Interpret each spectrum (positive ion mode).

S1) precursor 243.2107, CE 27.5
strong (>30%): 131.0856 [C10H11+] 145.1012 [C11H13+ (loss of C7H14)] 173.1326 [C13H17+ (loss of C5H10)] 243.2108 [C18H27+ precursor]
medium (5-30%): 67.0550 [C5H7+] 79.0549 [C6H7+] 81.0706 [C6H9+] 91.0548 [C7H7+] 105.0703 [C8H9+] 117.0703 [C9H9+] 119.0858 [C9H11+] 159.1169 [C12H15+ (loss of C6H12)] 161.1326 [C12H17+ (loss of C6H10)] 187.1482 [C14H19+ (loss of C4H8)]
-> The ion is C18H27+. (p = 1.00).
Possible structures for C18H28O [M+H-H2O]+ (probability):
- CCC=CCC=CCC=CC=CC(O)CC=CCC (in silico) 0.04
- CCC=CCC=CC=CC(O)CC=CCC=CCC (in silico) 0.03
- CCC=CCC=CCC=CCC=CC=CC(O)CC (in silico) 0.03
- not listed 0.90

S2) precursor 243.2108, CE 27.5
strong (>30%): 131.0857 [C10H11+] 243.2109 [C18H27+ precursor]
medium (5-30%): 67.0551 [C5H7+] 81.0706 [C6H9+] 91.0548 [C7H7+] 95.0861 [C7H11+] 105.0703 [C8H9+] 119.0858 [C9H11+] 133.1013 [C10H13+] 145.1013 [C11H13+ (loss of C7H14)] 147.1169 [C11H15+ (loss of C7H12)] 159.1169 [C12H15+ (loss of C6H12)] 161.1326 [C12H17+ (loss of C6H10)] 173.1327 [C13H17+ (loss of C5H10)]
-> The ion is C18H27+. (p = 1.00).

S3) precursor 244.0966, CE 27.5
strong (>30%): 107.0494 [C7H7O+] 120.0445 [C7H6NO+]
medium (5-30%): 81.0704 [C6H9+] 138.0549 [C7H8NO2+]
weak (<5%): 56.9655 67.0549 79.0550 92.0497 95.0497 95.0859 98.9756 116.9859 174.9713 191.0240
-> Ion C14H14NO3+, likely [M+H]+ of C14H13NO3; structure open. (p = 0.93).
Possible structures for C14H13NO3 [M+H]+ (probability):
- 2-[(2-hydroxyphenyl)methylamino]benzoic acid, O=C(O)c1ccccc1NCc1ccccc1O 0.15
- not listed 0.85

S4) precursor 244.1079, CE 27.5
strong (>30%): 130.0652 [C9H8N+] 185.0709 [C11H9N2O+ (loss of C2H5NO)] 227.0813 [C13H11N2O2+ (loss of NH3)]
medium (5-30%): 117.0576 [C8H7N+•] 143.0730 [C10H9N+•] 144.0807 [C10H10N+] 154.0650 [C11H8N+ (loss of C2H6N2O2)] 156.0806 [C11H10N+ (loss of C2H4N2O2)] 157.0760 [C10H9N2+ (loss of C3H5NO2)] 171.0916 [C11H11N2+ (loss of C2H3NO2)] 181.0758 [C12H9N2+ (loss of CH5NO2)] 198.1025 [C12H12N3+ (loss of CH2O2)] 209.0708 [C13H9N2O+ (loss of H2O + NH3)] 244.1081 [C13H14N3O2+ precursor]
-> Ion C13H14N3O2+, likely [M+H]+ of C13H13N3O2; structure open. Likely class: Indoles and derivatives. (p = 0.99).
Possible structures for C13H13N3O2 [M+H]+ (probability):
- N#CCn1cc(CC(N)C(=O)O)c2ccccc21 (in silico) 0.13
- not listed 0.87

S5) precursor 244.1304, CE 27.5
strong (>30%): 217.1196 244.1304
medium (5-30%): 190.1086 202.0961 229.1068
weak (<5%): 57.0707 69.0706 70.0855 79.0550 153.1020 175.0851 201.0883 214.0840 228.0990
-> Not annotated.

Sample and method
Organism listed for the study: Cucurbita moschata
Instrument: Q Exactive
Study: Reference metabolome of Cucurbita moschata, several tissues, redundant spectra removed
